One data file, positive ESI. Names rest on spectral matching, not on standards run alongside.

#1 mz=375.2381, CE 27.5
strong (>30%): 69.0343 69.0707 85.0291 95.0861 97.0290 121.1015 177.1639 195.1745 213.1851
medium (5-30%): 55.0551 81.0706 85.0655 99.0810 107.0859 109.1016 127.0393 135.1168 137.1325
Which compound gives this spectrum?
Ion formula C19H35O7+; adduct and structure open. Confidence 1.00.
Peak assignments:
m/z 213.1851 C13H25O2+
m/z 195.1745 C13H23O+
m/z 177.1639 C13H21+
m/z 137.1325 C10H17+
m/z 135.1168 C10H15+
m/z 127.0393 C6H7O3+
m/z 121.1015 C9H13+
m/z 109.1016 C8H13+
m/z 107.0859 C8H11+
m/z 99.0810 C6H11O+
m/z 97.0290 C5H5O2+
m/z 95.0861 C7H11+
m/z 85.0655 C5H9O+
m/z 85.0291 C4H5O2+
m/z 81.0706 C6H9+
m/z 69.0707 C5H9+
m/z 69.0343 C4H5O+
m/z 55.0551 C4H7+

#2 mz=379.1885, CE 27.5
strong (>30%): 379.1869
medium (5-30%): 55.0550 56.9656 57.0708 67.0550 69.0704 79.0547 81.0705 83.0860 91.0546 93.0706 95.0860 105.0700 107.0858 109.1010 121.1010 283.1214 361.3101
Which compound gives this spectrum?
Formula only (level 4): C19H32O5, [M+K]+.
Peak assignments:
m/z 379.1869 C19H32KO5+ precursor
m/z 121.1010 C9H13+
m/z 109.1010 C8H13+
m/z 107.0858 C8H11+
m/z 105.0700 C8H9+
m/z 95.0860 C7H11+
m/z 93.0706 C7H9+
m/z 91.0546 C7H7+
m/z 83.0860 C6H11+
m/z 81.0705 C6H9+
m/z 79.0547 C6H7+
m/z 69.0704 C5H9+
m/z 67.0550 C5H7+
m/z 57.0708 C4H9+
m/z 55.0550 C4H7+

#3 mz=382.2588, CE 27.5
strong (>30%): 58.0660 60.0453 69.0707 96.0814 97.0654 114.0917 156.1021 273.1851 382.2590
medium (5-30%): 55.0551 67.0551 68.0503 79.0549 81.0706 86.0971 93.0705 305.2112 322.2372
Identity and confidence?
Ion formula C21H36NO5+; adduct and structure open. Confidence 0.99.
Peak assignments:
m/z 382.2590 C21H36NO5+ precursor
m/z 305.2112 C19H29O3+
m/z 273.1851 C18H25O2+
m/z 156.1021 C8H14NO2+
m/z 114.0917 C6H12NO+
m/z 97.0654 C6H9O+
m/z 96.0814 C6H10N+
m/z 93.0705 C7H9+
m/z 86.0971 C5H12N+
m/z 81.0706 C6H9+
m/z 79.0549 C6H7+
m/z 69.0707 C5H9+
m/z 68.0503 C4H6N+
m/z 67.0551 C5H7+
m/z 60.0453 C2H6NO+
m/z 58.0660 C3H8N+
m/z 55.0551 C4H7+

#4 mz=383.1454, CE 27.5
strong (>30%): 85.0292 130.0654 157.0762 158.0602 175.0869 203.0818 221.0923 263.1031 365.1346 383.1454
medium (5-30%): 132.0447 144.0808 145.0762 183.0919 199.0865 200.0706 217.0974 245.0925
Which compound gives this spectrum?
Ion C17H23N2O8+, likely [M+H]+ of C17H22N2O8; structure open. Confidence 0.93.
Peak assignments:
m/z 383.1454 C17H23N2O8+ precursor
m/z 365.1346 C17H21N2O7+
m/z 263.1031 C13H15N2O4+
m/z 245.0925 C13H13N2O3+
m/z 221.0923 C11H13N2O3+
m/z 217.0974 C12H13N2O2+
m/z 203.0818 C11H11N2O2+
m/z 200.0706 C12H10NO2+
m/z 199.0865 C12H11N2O+
m/z 183.0919 C12H11N2+
m/z 175.0869 C10H11N2O+
m/z 158.0602 C10H8NO+
m/z 157.0762 C10H9N2+
m/z 145.0762 C9H9N2+
m/z 144.0808 C10H10N+
m/z 132.0447 C8H6NO+
m/z 130.0654 C9H8N+
m/z 85.0292 C4H5O2+

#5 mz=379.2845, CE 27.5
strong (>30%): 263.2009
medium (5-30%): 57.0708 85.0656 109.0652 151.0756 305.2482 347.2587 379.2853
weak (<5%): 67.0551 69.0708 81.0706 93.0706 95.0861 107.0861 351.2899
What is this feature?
Ion formula C23H39O4+; adduct and structure open. Confidence 0.95.
Peak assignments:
m/z 379.2853 C23H39O4+ precursor
m/z 347.2587 C22H35O3+
m/z 305.2482 C20H33O2+
m/z 263.2009 C17H27O2+
m/z 151.0756 C9H11O2+
m/z 109.0652 C7H9O+
m/z 107.0861 C8H11+
m/z 85.0656 C5H9O+
m/z 81.0706 C6H9+
m/z 69.0708 C5H9+
m/z 57.0708 C4H9+

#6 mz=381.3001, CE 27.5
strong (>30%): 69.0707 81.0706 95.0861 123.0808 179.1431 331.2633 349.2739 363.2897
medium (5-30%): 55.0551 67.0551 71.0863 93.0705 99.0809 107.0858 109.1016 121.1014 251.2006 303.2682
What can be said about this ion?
Ion formula C23H41O4+; adduct and structure open. Confidence 0.99.
Peak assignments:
m/z 363.2897 C23H39O3+
m/z 349.2739 C22H37O3+
m/z 331.2633 C22H35O2+
m/z 303.2682 C21H35O+
m/z 251.2006 C16H27O2+
m/z 179.1431 C12H19O+
m/z 123.0808 C8H11O+
m/z 121.1014 C9H13+
m/z 109.1016 C8H13+
m/z 107.0858 C8H11+
m/z 99.0809 C6H11O+
m/z 95.0861 C7H11+
m/z 93.0705 C7H9+
m/z 81.0706 C6H9+
m/z 71.0863 C5H11+
m/z 69.0707 C5H9+
m/z 67.0551 C5H7+
m/z 55.0551 C4H7+

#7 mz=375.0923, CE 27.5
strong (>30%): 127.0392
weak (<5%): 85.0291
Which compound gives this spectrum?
Ion formula C15H19O11+; adduct and structure open. Confidence 1.00.
Peak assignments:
m/z 127.0392 C6H7O3+

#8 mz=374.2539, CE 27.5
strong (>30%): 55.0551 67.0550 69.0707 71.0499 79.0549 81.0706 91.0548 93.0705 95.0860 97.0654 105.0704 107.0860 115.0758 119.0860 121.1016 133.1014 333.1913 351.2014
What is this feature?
Ion C19H36NO6+, likely [M+NH4]+ of C19H32O6; structure open. Confidence 0.94.
Peak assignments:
m/z 133.1014 C10H13+
m/z 121.1016 C9H13+
m/z 119.0860 C9H11+
m/z 115.0758 C6H11O2+
m/z 107.0860 C8H11+
m/z 105.0704 C8H9+
m/z 97.0654 C6H9O+
m/z 95.0860 C7H11+
m/z 93.0705 C7H9+
m/z 91.0548 C7H7+
m/z 81.0706 C6H9+
m/z 79.0549 C6H7+
m/z 71.0499 C4H7O+
m/z 69.0707 C5H9+
m/z 67.0550 C5H7+
m/z 55.0551 C4H7+

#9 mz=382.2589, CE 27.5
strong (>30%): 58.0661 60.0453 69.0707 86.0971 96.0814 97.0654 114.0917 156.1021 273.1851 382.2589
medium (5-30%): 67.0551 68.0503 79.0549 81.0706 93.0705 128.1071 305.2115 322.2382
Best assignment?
Ion formula C21H36NO5+; adduct and structure open. Confidence 0.99.
Peak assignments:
m/z 382.2589 C21H36NO5+ precursor
m/z 322.2382 C19H32NO3+
m/z 305.2115 C19H29O3+
m/z 273.1851 C18H25O2+
m/z 156.1021 C8H14NO2+
m/z 128.1071 C7H14NO+
m/z 114.0917 C6H12NO+
m/z 97.0654 C6H9O+
m/z 96.0814 C6H10N+
m/z 93.0705 C7H9+
m/z 86.0971 C5H12N+
m/z 81.0706 C6H9+
m/z 79.0549 C6H7+
m/z 69.0707 C5H9+
m/z 68.0503 C4H6N+
m/z 67.0551 C5H7+
m/z 60.0453 C2H6NO+
m/z 58.0661 C3H8N+

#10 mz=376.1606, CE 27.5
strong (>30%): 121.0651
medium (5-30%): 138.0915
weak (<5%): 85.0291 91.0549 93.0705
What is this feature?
Ion formula probably C16H26NO9+. Confidence 0.57.
Peak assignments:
m/z 138.0915 C8H12NO+
m/z 121.0651 C8H9O+
m/z 93.0705 C7H9+

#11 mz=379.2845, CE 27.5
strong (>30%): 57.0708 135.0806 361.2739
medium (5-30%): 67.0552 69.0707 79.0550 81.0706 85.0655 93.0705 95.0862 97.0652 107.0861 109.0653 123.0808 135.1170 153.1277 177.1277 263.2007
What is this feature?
Ion formula C23H39O4+; adduct and structure open. Confidence 0.93.
Peak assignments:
m/z 361.2739 C23H37O3+
m/z 263.2007 C17H27O2+
m/z 177.1277 C12H17O+
m/z 153.1277 C10H17O+
m/z 135.1170 C10H15+
m/z 135.0806 C9H11O+
m/z 123.0808 C8H11O+
m/z 109.0653 C7H9O+
m/z 107.0861 C8H11+
m/z 97.0652 C6H9O+
m/z 95.0862 C7H11+
m/z 93.0705 C7H9+
m/z 85.0655 C5H9O+
m/z 81.0706 C6H9+
m/z 79.0550 C6H7+
m/z 69.0707 C5H9+
m/z 67.0552 C5H7+
m/z 57.0708 C4H9+

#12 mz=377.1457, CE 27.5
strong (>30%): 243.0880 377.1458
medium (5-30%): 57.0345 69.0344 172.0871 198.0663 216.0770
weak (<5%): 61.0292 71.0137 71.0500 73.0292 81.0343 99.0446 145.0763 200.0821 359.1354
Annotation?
[M+H]+, C17H20N4O6, C(O)(Cn1c2nc(=O)[nH]c(=O)c-2nc2cc(C)c(C)cc21)C(O)C(O)CO, Riboflavin [level 2]. (Organoheterocyclic compounds / Pteridines and derivatives).
Peak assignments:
m/z 377.1458 C17H21N4O6+ precursor
m/z 359.1354 C17H19N4O5+
m/z 243.0880 C12H11N4O2+ from *n1c2nc(=O)[nH]c(=O)c-2nc2cc(C)c(C)cc21
m/z 216.0770 C11H10N3O2+
m/z 200.0821 C11H10N3O+
m/z 198.0663 C11H8N3O+
m/z 172.0871 C10H10N3+
m/z 99.0446 C5H7O2+
m/z 81.0343 C5H5O+
m/z 73.0292 C3H5O2+
m/z 71.0500 C4H7O+
m/z 71.0137 C3H3O2+
m/z 69.0344 C4H5O+
m/z 61.0292 C2H5O2+
m/z 57.0345 C3H5O+

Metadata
Species named by the depositors: Calystegia hederacea
Acquired on: Q Exactive
Study: Reference metabolome of Calystegia hederacea, several tissues, redundant spectra removed
